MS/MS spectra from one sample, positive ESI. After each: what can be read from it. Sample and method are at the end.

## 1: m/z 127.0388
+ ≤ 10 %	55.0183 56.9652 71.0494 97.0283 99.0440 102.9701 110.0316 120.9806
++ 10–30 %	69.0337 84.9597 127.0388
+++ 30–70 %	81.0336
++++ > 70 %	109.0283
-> Ion formula C6H7O3+; adduct and structure open. Confidence 1.00. Retention time: 2 s.
Peak formulas, by exact mass: 69.0337 = C4H5O+ loss of C2H2O2; 81.0336 = C5H5O+ loss of CH2O2; 109.0283 = C6H5O2+ loss of H2O; 127.0388 = C6H7O3+ (precursor)

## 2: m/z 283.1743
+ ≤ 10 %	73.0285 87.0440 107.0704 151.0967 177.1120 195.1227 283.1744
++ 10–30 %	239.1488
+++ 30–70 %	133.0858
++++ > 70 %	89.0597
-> Neutral formula C12H26O7 ([M+H]+); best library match Hexaethylene glycol, SMILES C(COCCO)OCCOCCOCCOCCO. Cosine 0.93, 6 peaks. Retention time: 3 s.
Peak formulas, by exact mass: 87.0440 = C4H7O2+ loss of C8H20O5; 89.0597 = C4H9O2+ loss of C8H18O5; 133.0858 = C6H13O3+ loss of C6H14O4; 151.0967 = C6H15O4+ loss of C6H12O3; 177.1120 = C8H17O4+ loss of C4H10O3; 195.1227 = C8H19O5+ loss of C4H8O2; 239.1488 = C10H23O6+ loss of C2H4O; 283.1744 = C12H27O7+ (precursor)

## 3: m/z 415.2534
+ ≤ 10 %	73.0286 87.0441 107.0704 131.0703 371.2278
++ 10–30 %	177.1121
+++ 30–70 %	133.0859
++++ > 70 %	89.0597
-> Level 3: C18H38O10 | [M+H]+ | Nonaethylene glycol or isomer | C(CO)OCCOCCOCCOCCOCCOCCOCCOCCO. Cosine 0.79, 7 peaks. Retention time: 4 s.
Peak formulas, by exact mass: 87.0441 = C4H7O2+; 89.0597 = C4H9O2+; 107.0704 = C4H11O3+; 131.0703 = C6H11O3+; 133.0859 = C6H13O3+; 177.1121 = C8H17O4+; 371.2278 = C16H35O9+ loss of C2H4O

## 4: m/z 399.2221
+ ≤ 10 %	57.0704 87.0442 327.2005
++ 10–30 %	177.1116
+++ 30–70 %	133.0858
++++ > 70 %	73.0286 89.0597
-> C17H35O10+; most likely C17H34O10 as [M+H]+. No structure assigned. Confidence 0.93. Retention time: 4 s.
Peak formulas, by exact mass: 73.0286 = C3H5O2+; 87.0442 = C4H7O2+; 89.0597 = C4H9O2+; 133.0858 = C6H13O3+; 177.1116 = C8H17O4+; 327.2005 = C14H31O8+ loss of C3H4O2
Chance of each structure for C17H34O10 [M+H]+: O=COCCOCCOCCOCCOCCOCCOCCOCCO (in silico) 17%; O=C(O)CCOCCOCCOCCOCCOCCOCCOCCO 15%; other 68%

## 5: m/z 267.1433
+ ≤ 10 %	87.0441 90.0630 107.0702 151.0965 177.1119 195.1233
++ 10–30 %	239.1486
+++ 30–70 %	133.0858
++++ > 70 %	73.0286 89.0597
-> C11H23O7+; most likely C11H22O7 as [M+H]+. No structure assigned. Likely class: Carboxylic acids and derivatives. Confidence 0.99. Retention time: 5 s.
Peak formulas, by exact mass: 73.0286 = C3H5O2+ loss of C8H18O5; 89.0597 = C4H9O2+ loss of C7H14O5; 133.0858 = C6H13O3+ loss of C5H10O4; 151.0965 = C6H15O4+ loss of C5H8O3; 177.1119 = C8H17O4+ loss of C3H6O3; 195.1233 = C8H19O5+ loss of C3H4O2; 239.1486 = C10H23O6+ loss of CO
Chance of each structure for C11H22O7 [M+H]+: O=COCCOCCOCCOCCOCCO (in silico) 22%; other 78%

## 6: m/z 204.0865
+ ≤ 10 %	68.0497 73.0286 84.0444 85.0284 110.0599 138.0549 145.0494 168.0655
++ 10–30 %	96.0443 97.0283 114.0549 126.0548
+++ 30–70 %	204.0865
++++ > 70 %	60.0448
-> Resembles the [M+H-H2O]+ spectrum of Glucosamine (NC1C(O)OC(CO)C(O)C1O, m/z 162.0761); the precursor differs by +C2H2O. That gives C8H14NO5+. The formula is firmer than the structure. Retention time: 6 s.
Peak formulas, by exact mass: 60.0448 = C2H6NO+ loss of C6H8O4; 68.0497 = C4H6N+ loss of C4H8O5; 73.0286 = C3H5O2+ loss of C5H9NO3; 84.0444 = C4H6NO+ loss of C4H8O4; 85.0284 = C4H5O2+ loss of C4H9NO3; 96.0443 = C5H6NO+ loss of C3H8O4; 97.0283 = C5H5O2+ loss of C3H9NO3; 110.0599 = C6H8NO+ loss of C2H6O4; 114.0549 = C5H8NO2+ loss of C3H6O3; 126.0548 = C6H8NO2+ loss of C2H6O3; 138.0549 = C7H8NO2+ loss of CH6O3; 145.0494 = C6H9O4+ loss of C2H5NO; 168.0655 = C8H10NO3+ loss of 2 H2O; 204.0865 = C8H14NO5+ (precursor)

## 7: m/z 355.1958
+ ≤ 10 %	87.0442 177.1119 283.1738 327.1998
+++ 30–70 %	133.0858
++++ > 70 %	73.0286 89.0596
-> C15H31O9+; most likely C15H30O9 as [M+H]+. No structure assigned. Confidence 0.98. Retention time: 6 s.
Peak formulas, by exact mass: 73.0286 = C3H5O2+; 87.0442 = C4H7O2+; 89.0596 = C4H9O2+; 133.0858 = C6H13O3+; 177.1119 = C8H17O4+ loss of C7H14O5; 283.1738 = C12H27O7+ loss of C3H4O2
Chance of each structure for C15H30O9 [M+H]+: O=COCCOCCOCCOCCOCCOCCOCCO (in silico) 22%; other 78%

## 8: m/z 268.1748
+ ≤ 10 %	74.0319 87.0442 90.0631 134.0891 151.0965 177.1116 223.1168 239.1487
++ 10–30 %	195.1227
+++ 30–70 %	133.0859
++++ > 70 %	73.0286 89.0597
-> C11H26NO6+; most likely C11H22O6 as [M+NH4]+. No structure assigned. Confidence 0.99. Retention time: 7 s.
Peak formulas, by exact mass: 73.0286 = C3H5O2+ loss of C8H21NO4; 87.0442 = C4H7O2+ loss of C7H19NO4; 89.0597 = C4H9O2+ loss of C7H17NO4; 133.0859 = C6H13O3+ loss of C5H13NO3; 151.0965 = C6H15O4+ loss of C5H11NO2; 177.1116 = C8H17O4+ loss of C3H9NO2; 195.1227 = C8H19O5+ loss of C3H7NO; 223.1168 = C9H19O6+ loss of C2H7N; 239.1487 = C10H23O6+ loss of CH3N
Chance of each structure for C11H22O6 [M+NH4]+: CCOCCOCCOCCOCCOC=O (in silico) 10%; 3-[2-[2-[2-(2-hydroxyethoxy)ethoxy]ethoxy]ethoxy]propanal, O=CCCOCCOCCOCCOCCO 9%; 2-[2-[2-[2-(oxiran-2-ylmethoxy)ethoxy]ethoxy]ethoxy]ethanol, OCCOCCOCCOCCOCC1CO1 4%; other 77%

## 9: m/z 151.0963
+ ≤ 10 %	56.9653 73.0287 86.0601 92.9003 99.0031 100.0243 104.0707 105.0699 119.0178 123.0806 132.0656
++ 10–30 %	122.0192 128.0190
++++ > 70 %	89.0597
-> C6H15O4+; most likely C6H14O4 as [M+H]+. No structure assigned. Confidence 0.95. Retention time: 7 s.
Peak formulas, by exact mass: 89.0597 = C4H9O2+ loss of C2H6O2
Chance of each structure for C6H14O4 [M+H]+: Triethylene glycol, OCCOCCOCCO 55%; other 45%

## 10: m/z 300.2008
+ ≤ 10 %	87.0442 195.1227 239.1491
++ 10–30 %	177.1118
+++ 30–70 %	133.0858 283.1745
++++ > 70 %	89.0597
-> Best structure, with high confidence: Hexaethylene glycol, OCCOCCOCCOCCOCCOCCO (C12H26O7, [M+NH4]+). Likely class: Organooxygen compounds. Confidence 0.95. Retention time: 8 s.
Peak formulas, by exact mass: 87.0442 = C4H7O2+; 89.0597 = C4H9O2+; 133.0858 = C6H13O3+ loss of C6H17NO4; 195.1227 = C8H19O5+ loss of C4H11NO2; 283.1745 = C12H27O7+ loss of NH3
Chance of each structure for C12H26O7 [M+NH4]+: Hexaethylene glycol, OCCOCCOCCOCCOCCOCCO 95%; other 5%

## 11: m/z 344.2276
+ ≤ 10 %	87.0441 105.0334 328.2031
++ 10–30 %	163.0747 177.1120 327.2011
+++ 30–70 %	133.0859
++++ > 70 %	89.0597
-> Best structure, with high confidence: heptaethylene glycol, OCCOCCOCCOCCOCCOCCOCCO (C14H30O8, [M+NH4]+). Likely class: Organooxygen compounds. Confidence 0.96. Retention time: 10 s.
Peak formulas, by exact mass: 87.0441 = C4H7O2+; 89.0597 = C4H9O2+; 105.0334 = C7H5O+; 133.0859 = C6H13O3+; 163.0747 = C10H11O2+ loss of C4H23NO6; 177.1120 = C8H17O4+ loss of C6H17NO4; 327.2011 = C14H31O8+ loss of NH3
Chance of each structure for C14H30O8 [M+NH4]+: heptaethylene glycol, OCCOCCOCCOCCOCCOCCOCCO 96%; other 4%

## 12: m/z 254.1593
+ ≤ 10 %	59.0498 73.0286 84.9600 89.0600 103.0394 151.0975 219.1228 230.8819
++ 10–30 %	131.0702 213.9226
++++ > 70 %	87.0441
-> C10H24NO6+; most likely C10H20O6 as [M+NH4]+. No structure assigned. Confidence 0.99. Retention time: 10 s.
Peak formulas, by exact mass: 73.0286 = C3H5O2+ loss of C7H19NO4; 87.0441 = C4H7O2+ loss of C6H17NO4; 131.0702 = C6H11O3+ loss of C4H13NO3; 219.1228 = C10H19O5+ loss of H2O + NH3
Chance of each structure for C10H20O6 [M+NH4]+: O=CCOCCOCCOCCOCCO 15%; 2-[2-[2-(2-hydroxyethoxy)ethoxy]ethoxy]ethyl acetate, CC(=O)OCCOCCOCCOCCO (in silico) 3%; other 82%

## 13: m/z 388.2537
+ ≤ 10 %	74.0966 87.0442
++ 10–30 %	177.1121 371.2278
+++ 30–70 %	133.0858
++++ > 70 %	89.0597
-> Best structure, with high confidence: Octaethylene glycol, OCCOCCOCCOCCOCCOCCOCCOCCO (C16H34O9, [M+NH4]+). Confidence 0.90. Retention time: 12 s.
Peak formulas, by exact mass: 89.0597 = C4H9O2+; 133.0858 = C6H13O3+; 177.1121 = C8H17O4+; 371.2278 = C16H35O9+ loss of NH3
Chance of each structure for C16H34O9 [M+NH4]+: Octaethylene glycol, OCCOCCOCCOCCOCCOCCOCCOCCO 90%; other 10%

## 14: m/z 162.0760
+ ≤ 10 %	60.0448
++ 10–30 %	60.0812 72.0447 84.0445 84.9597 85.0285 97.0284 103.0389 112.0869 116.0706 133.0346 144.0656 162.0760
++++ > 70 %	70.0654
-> Ion formula C6H12NO4+; adduct and structure open. Confidence 1.00. Retention time: 15 s.
Peak formulas, by exact mass: 60.0448 = C2H6NO+ loss of C4H6O3; 60.0812 = C3H10N+ loss of C3H2O4; 70.0654 = C4H8N+ loss of C2H4O4; 72.0447 = C3H6NO+ loss of C3H6O3; 84.0445 = C4H6NO+ loss of C2H6O3; 85.0285 = C4H5O2+ loss of C2H7NO2; 97.0284 = C5H5O2+ loss of CH7NO2; 103.0389 = C4H7O3+ loss of C2H5NO; 116.0706 = C5H10NO2+ loss of CH2O2; 144.0656 = C6H10NO3+ loss of H2O; 162.0760 = C6H12NO4+ (precursor)

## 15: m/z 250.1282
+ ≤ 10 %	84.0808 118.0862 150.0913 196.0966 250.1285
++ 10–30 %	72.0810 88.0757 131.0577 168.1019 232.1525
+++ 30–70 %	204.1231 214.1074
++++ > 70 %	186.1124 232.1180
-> C10H20NO6+; most likely C10H19NO6 as [M+H]+. No structure assigned. Likely class: Carboxylic acids and derivatives. Confidence 0.98. Retention time: 19 s.
Peak formulas, by exact mass: 72.0810 = C4H10N+ loss of C6H10O6; 84.0808 = C5H10N+ loss of C5H10O6; 88.0757 = C4H10NO+ loss of C6H10O5; 118.0862 = C5H12NO2+ loss of C5H8O4; 150.0913 = C9H12NO+ loss of CH8O5; 168.1019 = C9H14NO2+ loss of CH6O4; 186.1124 = C9H16NO3+ loss of CH2O2 + H2O; 196.0966 = C10H14NO3+ loss of 3 H2O; 204.1231 = C9H18NO4+ loss of CH2O2; 214.1074 = C10H16NO4+ loss of 2 H2O; 232.1180 = C10H18NO5+ loss of H2O; 250.1285 = C10H20NO6+ (precursor)
Chance of each structure for C10H19NO6 [M+H]+: CC(C)C(NCC1(O)OCC(O)C1O)C(=O)O (in silico) 14%; CC(C)C(NCC(=O)C(O)C(O)CO)C(=O)O 13%; O=C(O)CCCCNCC1(O)OCC(O)C1O 4%; other 69%

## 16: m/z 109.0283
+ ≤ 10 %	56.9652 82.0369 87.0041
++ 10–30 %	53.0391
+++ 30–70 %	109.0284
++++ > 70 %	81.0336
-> Ion formula C6H5O2+; adduct and structure open. Confidence 1.00. Retention time: 20 s.
Peak formulas, by exact mass: 53.0391 = C4H5+ loss of C2O2; 81.0336 = C5H5O+ loss of CO; 109.0284 = C6H5O2+ (precursor)
Chance of each structure: 1,4-benzoquinone, O=C1C=CC(=O)C=C1 as [M+H]+ 27%; 5-Hydroxymethyl-2-furancarboxaldehyde, O=Cc1ccc(CO)o1 as [M+H-H2O]+ 10%; 1,2-Benzoquinone, O=C1C=CC=CC1=O as [M+H]+ 6%; other 57%

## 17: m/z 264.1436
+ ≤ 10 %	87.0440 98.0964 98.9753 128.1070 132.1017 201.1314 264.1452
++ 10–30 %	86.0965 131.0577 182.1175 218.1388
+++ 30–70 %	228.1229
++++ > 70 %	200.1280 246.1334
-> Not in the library, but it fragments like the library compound (CC(C)CC(NC(C=O)C(O)C(O)C(O)CO)C(=O)O) offset by -30.0106 = -CH2O. Likely C11H21NO6, observed as [M+H]+. Treat the relationship as a lead only. Retention time: 21 s.
Peak formulas, by exact mass: 86.0965 = C5H12N+ loss of C6H10O6; 87.0440 = C4H7O2+ loss of C7H15NO4; 98.0964 = C6H12N+ loss of C5H10O6; 128.1070 = C7H14NO+ loss of C4H8O5; 132.1017 = C6H14NO2+ loss of C5H8O4; 182.1175 = C10H16NO2+ loss of CH6O4; 200.1280 = C10H18NO3+ loss of CH2O2 + H2O; 218.1388 = C10H20NO4+ loss of CH2O2; 228.1229 = C11H18NO4+ loss of 2 H2O; 246.1334 = C11H20NO5+ loss of H2O; 264.1452 = C11H22NO6+ (precursor)

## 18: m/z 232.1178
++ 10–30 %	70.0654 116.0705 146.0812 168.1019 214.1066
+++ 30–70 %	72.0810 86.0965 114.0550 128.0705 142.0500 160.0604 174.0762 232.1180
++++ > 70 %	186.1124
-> Ion formula C10H18NO5+; adduct and structure open. Confidence 1.00. Retention time: 21 s.
Peak formulas, by exact mass: 70.0654 = C4H8N+ loss of C6H10O5; 72.0810 = C4H10N+ loss of C6H8O5; 86.0965 = C5H12N+ loss of C5H6O5; 114.0550 = C5H8NO2+ loss of C5H10O3; 116.0705 = C5H10NO2+ loss of C5H8O3; 128.0705 = C6H10NO2+ loss of C4H8O3; 142.0500 = C6H8NO3+ loss of C4H10O2; 146.0812 = C6H12NO3+ loss of C4H6O2; 160.0604 = C6H10NO4+ loss of C4H8O; 168.1019 = C9H14NO2+ loss of CH2O2 + H2O; 174.0762 = C7H12NO4+ loss of C3H6O; 186.1124 = C9H16NO3+ loss of CH2O2; 214.1066 = C10H16NO4+ loss of H2O; 232.1180 = C10H18NO5+ (precursor)

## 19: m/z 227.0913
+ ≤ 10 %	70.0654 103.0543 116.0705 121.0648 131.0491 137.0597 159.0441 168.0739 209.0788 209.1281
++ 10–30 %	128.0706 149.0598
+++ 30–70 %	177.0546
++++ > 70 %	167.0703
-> C11H15O5+; most likely C11H14O5 as [M+H]+. No structure assigned. Confidence 0.96. Retention time: 22 s.
Peak formulas, by exact mass: 121.0648 = C8H9O+ loss of C3H6O4; 131.0491 = C9H7O+ loss of C2H8O4; 137.0597 = C8H9O2+ loss of C3H6O3; 149.0598 = C9H9O2+ loss of C2H6O3; 159.0441 = C10H7O2+ loss of CH8O3; 167.0703 = C9H11O3+ loss of C2H4O2; 177.0546 = C10H9O3+ loss of CH6O2

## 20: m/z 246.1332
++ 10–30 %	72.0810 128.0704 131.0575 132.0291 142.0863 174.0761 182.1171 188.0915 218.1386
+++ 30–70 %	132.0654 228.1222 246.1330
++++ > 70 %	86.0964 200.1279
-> Ion formula C11H20NO5+; adduct and structure open. Confidence 1.00. Retention time: 24 s.
Peak formulas, by exact mass: 72.0810 = C4H10N+ loss of C7H10O5; 86.0964 = C5H12N+ loss of C6H8O5; 128.0704 = C6H10NO2+ loss of C5H10O3; 132.0291 = C4H6NO4+ loss of C7H14O; 132.0654 = C5H10NO3+ loss of C6H10O2; 142.0863 = C7H12NO2+ loss of C4H8O3; 174.0761 = C7H12NO4+ loss of C4H8O; 182.1171 = C10H16NO2+ loss of CH2O2 + H2O; 188.0915 = C8H14NO4+ loss of C3H6O; 200.1279 = C10H18NO3+ loss of CH2O2; 218.1386 = C10H20NO4+ loss of CO; 228.1222 = C11H18NO4+ loss of H2O; 246.1330 = C11H20NO5+ (precursor)

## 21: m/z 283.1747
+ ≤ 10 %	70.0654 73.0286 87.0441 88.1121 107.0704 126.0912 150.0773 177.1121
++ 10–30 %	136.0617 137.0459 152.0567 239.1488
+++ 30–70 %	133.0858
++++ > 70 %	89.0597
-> Formula C12H26O7, ion [M+H]+. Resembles Hexaethylene glycol (OCCOCCOCCOCCOCCOCCO) but not peak for peak; possibly an isomer. Class: Organic oxygen compounds / Organooxygen compounds. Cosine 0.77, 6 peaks. Retention time: 25 s.
Peak formulas, by exact mass: 87.0441 = C4H7O2+ loss of C8H20O5; 89.0597 = C4H9O2+ loss of C8H18O5; 133.0858 = C6H13O3+ loss of C6H14O4; 177.1121 = C8H17O4+ loss of C4H10O3; 239.1488 = C10H23O6+ loss of C2H4O

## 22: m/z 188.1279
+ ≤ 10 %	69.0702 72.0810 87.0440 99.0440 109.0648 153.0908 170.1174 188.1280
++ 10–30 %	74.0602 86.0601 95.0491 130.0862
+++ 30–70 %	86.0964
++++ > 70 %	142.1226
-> C9H18NO3+; most likely C9H17NO3 as [M+H]+. No structure assigned. Confidence 0.92. Retention time: 26 s.
Peak formulas, by exact mass: 69.0702 = C5H9+ loss of C4H9NO3; 72.0810 = C4H10N+ loss of C5H8O3; 74.0602 = C3H8NO+ loss of C6H10O2; 86.0601 = C4H8NO+ loss of C5H10O2; 86.0964 = C5H12N+ loss of C4H6O3; 87.0440 = C4H7O2+ loss of C5H11NO; 95.0491 = C6H7O+ loss of C3H11NO2; 99.0440 = C5H7O2+ loss of C4H11NO; 109.0648 = C7H9O+ loss of C2H9NO2; 130.0862 = C6H12NO2+ loss of C3H6O; 142.1226 = C8H16NO+ loss of CH2O2; 153.0908 = C9H13O2+ loss of H2O + NH3; 170.1174 = C9H16NO2+ loss of H2O; 188.1280 = C9H18NO3+ (precursor)
Chance of each structure for C9H17NO3 [M+H]+: 4-methyl-2-(propanoylamino)pentanoic acid, CCC(=O)NC(CC(C)C)C(=O)O 5%; 4-methyl-2-(2-oxopropylamino)pentanoic acid, CC(=O)CNC(CC(C)C)C(=O)O 5%; 3-methyl-2-(propanoylamino)pentanoic acid, CCC(=O)NC(C(=O)O)C(C)CC (in silico) 4%; other 86%

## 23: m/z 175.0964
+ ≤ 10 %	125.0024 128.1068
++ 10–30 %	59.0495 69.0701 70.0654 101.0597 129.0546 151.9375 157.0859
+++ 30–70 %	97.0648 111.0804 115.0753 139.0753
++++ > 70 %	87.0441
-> Formula C8H14O4 ([M+H]+), rings plus double bonds: 2. No structure assigned. Retention time: 27 s.
Peak formulas, by exact mass: 59.0495 = C3H7O+ loss of C5H8O3; 69.0701 = C5H9+ loss of C3H6O4; 87.0441 = C4H7O2+ loss of C4H8O2; 97.0648 = C6H9O+ loss of C2H6O3; 101.0597 = C5H9O2+ loss of C3H6O2; 111.0804 = C7H11O+ loss of CH2O2 + H2O; 115.0753 = C6H11O2+ loss of C2H4O2; 129.0546 = C6H9O3+ loss of C2H6O; 139.0753 = C8H11O2+ loss of 2 H2O; 157.0859 = C8H13O3+ loss of H2O

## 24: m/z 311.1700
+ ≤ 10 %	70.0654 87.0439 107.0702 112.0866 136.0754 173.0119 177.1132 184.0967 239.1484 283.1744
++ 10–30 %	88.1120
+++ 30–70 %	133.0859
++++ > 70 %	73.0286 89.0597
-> C13H27O8+; most likely C13H26O8 as [M+H]+. No structure assigned. Likely class: Carboxylic acids and derivatives. Confidence 0.97. Retention time: 28 s.
Peak formulas, by exact mass: 73.0286 = C3H5O2+; 89.0597 = C4H9O2+; 133.0859 = C6H13O3+ loss of C7H14O5; 177.1132 = C8H17O4+ loss of C5H10O4; 239.1484 = C10H23O6+ loss of C3H4O2; 283.1744 = C12H27O7+ loss of CO
Chance of each structure for C13H26O8 [M+H]+: O=COCCOCCOCCOCCOCCOCCO 57%; O=C(O)CCOCCOCCOCCOCCOCCO 3%; other 40%

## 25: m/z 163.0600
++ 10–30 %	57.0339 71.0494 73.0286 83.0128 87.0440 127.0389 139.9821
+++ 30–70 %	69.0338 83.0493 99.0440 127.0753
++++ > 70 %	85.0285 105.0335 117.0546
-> Ion formula C6H11O5+; adduct and structure open. Confidence 1.00. Retention time: 28 s.
Peak formulas, by exact mass: 57.0339 = C3H5O+ loss of C3H6O4; 69.0338 = C4H5O+ loss of C2H6O4; 71.0494 = C4H7O+ loss of C2H4O4; 73.0286 = C3H5O2+ loss of C3H6O3; 83.0128 = C4H3O2+ loss of C2H8O3; 83.0493 = C5H7O+ loss of CH4O4; 85.0285 = C4H5O2+ loss of C2H6O3; 87.0440 = C4H7O2+ loss of C2H4O3; 99.0440 = C5H7O2+ loss of CH2O2 + H2O; 117.0546 = C5H9O3+ loss of CH2O2; 127.0389 = C6H7O3+ loss of 2 H2O

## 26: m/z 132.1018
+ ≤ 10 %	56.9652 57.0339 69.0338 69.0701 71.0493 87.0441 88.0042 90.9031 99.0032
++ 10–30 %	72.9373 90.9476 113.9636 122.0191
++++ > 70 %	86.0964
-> C6H14NO2+; most likely C6H13NO2 as [M+H]+. No structure assigned. Likely class: Carboxylic acids and derivatives. Confidence 0.94. Retention time: 29 s.
Peak formulas, by exact mass: 57.0339 = C3H5O+ loss of C3H9NO; 69.0338 = C4H5O+ loss of C2H9NO; 69.0701 = C5H9+ loss of CH5NO2; 71.0493 = C4H7O+ loss of C2H7NO; 86.0964 = C5H12N+ loss of CH2O2; 87.0441 = C4H7O2+ loss of C2H7N
Chance of each structure for C6H13NO2 [M+H]+: Leucine, CC(C)CC(N)C(=O)O 17%; Isoleucine, CCC(C)C(N)C(=O)O 12%; Norleucine, CCCCC(N)C(=O)O 5%; other 66%

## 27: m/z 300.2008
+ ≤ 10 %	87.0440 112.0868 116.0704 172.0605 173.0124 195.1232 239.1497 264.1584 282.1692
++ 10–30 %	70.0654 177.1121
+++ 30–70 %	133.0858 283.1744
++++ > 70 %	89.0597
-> Best structure, with high confidence: Hexaethylene glycol, OCCOCCOCCOCCOCCOCCO (C12H26O7, [M+NH4]+). Likely class: Organooxygen compounds. Confidence 0.91. Retention time: 29 s.
Peak formulas, by exact mass: 87.0440 = C4H7O2+; 89.0597 = C4H9O2+; 133.0858 = C6H13O3+ loss of C6H17NO4; 283.1744 = C12H27O7+ loss of NH3
Chance of each structure for C12H26O7 [M+NH4]+: Hexaethylene glycol, OCCOCCOCCOCCOCCOCCO 91%; other 9%

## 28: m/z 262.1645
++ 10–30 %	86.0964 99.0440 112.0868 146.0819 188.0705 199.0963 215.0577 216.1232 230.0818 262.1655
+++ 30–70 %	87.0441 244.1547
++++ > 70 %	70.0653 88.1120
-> Ion formula C12H24NO5+; adduct and structure open. Confidence 0.97. Retention time: 29 s.
Peak formulas, by exact mass: 70.0653 = C4H8N+ loss of C8H16O5; 86.0964 = C5H12N+ loss of C7H12O5; 87.0441 = C4H7O2+ loss of C8H17NO3; 88.1120 = C5H14N+ loss of C7H10O5; 99.0440 = C5H7O2+ loss of C7H17NO3; 146.0819 = C6H12NO3+ loss of C6H12O2; 199.0963 = C10H15O4+ loss of C2H9NO; 216.1232 = C10H18NO4+ loss of C2H6O; 244.1547 = C12H22NO4+ loss of H2O; 262.1655 = C12H24NO5+ (precursor)

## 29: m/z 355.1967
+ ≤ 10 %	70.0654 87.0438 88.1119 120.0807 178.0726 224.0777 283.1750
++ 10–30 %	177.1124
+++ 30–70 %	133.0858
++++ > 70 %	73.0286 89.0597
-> C15H31O9+; most likely C15H30O9 as [M+H]+. No structure assigned. Confidence 0.98. Retention time: 29 s.
Peak formulas, by exact mass: 73.0286 = C3H5O2+; 87.0438 = C4H7O2+; 89.0597 = C4H9O2+; 133.0858 = C6H13O3+; 177.1124 = C8H17O4+ loss of C7H14O5; 283.1750 = C12H27O7+ loss of C3H4O2
Chance of each structure for C15H30O9 [M+H]+: O=COCCOCCOCCOCCOCCOCCOCCO (in silico) 22%; other 78%

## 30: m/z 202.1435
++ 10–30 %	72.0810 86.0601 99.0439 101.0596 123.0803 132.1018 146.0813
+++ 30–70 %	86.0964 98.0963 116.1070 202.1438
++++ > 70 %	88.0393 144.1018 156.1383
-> C10H20NO3+; most likely C10H19NO3 as [M+H]+. No structure assigned. Likely class: Carboxylic acids and derivatives. Confidence 0.96. Retention time: 30 s.
Peak formulas, by exact mass: 72.0810 = C4H10N+ loss of C6H10O3; 86.0601 = C4H8NO+ loss of C6H12O2; 86.0964 = C5H12N+ loss of C5H8O3; 88.0393 = C3H6NO2+ loss of C7H14O; 98.0963 = C6H12N+ loss of C4H8O3; 99.0439 = C5H7O2+ loss of C5H13NO; 101.0596 = C5H9O2+ loss of C5H11NO; 116.1070 = C6H14NO+ loss of C4H6O2; 123.0803 = C8H11O+ loss of C2H9NO2; 132.1018 = C6H14NO2+ loss of C4H6O; 144.1018 = C7H14NO2+ loss of C3H6O; 146.0813 = C6H12NO3+ loss of C4H8; 156.1383 = C9H18NO+ loss of CH2O2; 202.1438 = C10H20NO3+ (precursor)
Chance of each structure for C10H19NO3 [M+H]+: CC(=O)CCNC(CC(C)C)C(=O)O (in silico) 19%; N-(5-Methyl-3-oxohexyl)alanine, CC(C)CC(=O)CCNC(C)C(=O)O 4%; other 77%

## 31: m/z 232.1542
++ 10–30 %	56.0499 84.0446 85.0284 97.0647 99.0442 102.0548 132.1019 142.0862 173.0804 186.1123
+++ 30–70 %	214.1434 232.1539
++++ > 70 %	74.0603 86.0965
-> Ion formula C11H22NO4+; adduct and structure open. Likely class: Carboxylic acids and derivatives. Confidence 1.00. Retention time: 30 s.
Peak formulas, by exact mass: 56.0499 = C3H6N+ loss of C8H16O4; 74.0603 = C3H8NO+ loss of C8H14O3; 84.0446 = C4H6NO+ loss of C7H16O3; 85.0284 = C4H5O2+ loss of C7H17NO2; 86.0965 = C5H12N+ loss of C6H10O4; 97.0647 = C6H9O+ loss of C5H13NO3; 99.0442 = C5H7O2+ loss of C6H15NO2; 102.0548 = C4H8NO2+ loss of C7H14O2; 132.1019 = C6H14NO2+ loss of C5H8O2; 142.0862 = C7H12NO2+ loss of C4H10O2; 173.0804 = C8H13O4+ loss of C3H9N; 186.1123 = C9H16NO3+ loss of C2H6O; 214.1434 = C11H20NO3+ loss of H2O; 232.1539 = C11H22NO4+ (precursor)

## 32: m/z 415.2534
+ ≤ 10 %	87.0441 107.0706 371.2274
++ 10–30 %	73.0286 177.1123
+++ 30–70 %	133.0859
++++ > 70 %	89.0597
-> Tentative: Nonaethylene glycol (C18H38O10, [M+H]+), OCCOCCOCCOCCOCCOCCOCCOCCOCCO, or a close isomer. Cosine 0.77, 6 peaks. Retention time: 31 s.
Peak formulas, by exact mass: 87.0441 = C4H7O2+; 89.0597 = C4H9O2+; 107.0706 = C4H11O3+; 133.0859 = C6H13O3+; 177.1123 = C8H17O4+; 371.2274 = C16H35O9+ loss of C2H4O

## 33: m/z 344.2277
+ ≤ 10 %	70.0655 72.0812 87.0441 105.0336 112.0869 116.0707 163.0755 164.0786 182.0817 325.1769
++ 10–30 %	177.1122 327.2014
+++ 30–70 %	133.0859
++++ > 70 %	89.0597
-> Best structure, with high confidence: heptaethylene glycol, OCCOCCOCCOCCOCCOCCOCCO (C14H30O8, [M+NH4]+). Likely class: Organooxygen compounds. Confidence 0.93. Retention time: 31 s.
Peak formulas, by exact mass: 87.0441 = C4H7O2+; 89.0597 = C4H9O2+; 105.0336 = C7H5O+; 133.0859 = C6H13O3+; 163.0755 = C10H11O2+ loss of C4H23NO6; 177.1122 = C8H17O4+ loss of C6H17NO4; 182.0817 = C9H12NO3+ loss of C5H22O5; 327.2014 = C14H31O8+ loss of NH3
Chance of each structure for C14H30O8 [M+NH4]+: heptaethylene glycol, OCCOCCOCCOCCOCCOCCOCCO 93%; other 7%

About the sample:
Source given for the study: environmental samples
MS platform: Q Exactive
Preparation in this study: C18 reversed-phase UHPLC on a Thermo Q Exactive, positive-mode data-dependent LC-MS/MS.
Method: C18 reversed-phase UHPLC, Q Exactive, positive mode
Dataset: EMP 500 Metabolomics
Keywords: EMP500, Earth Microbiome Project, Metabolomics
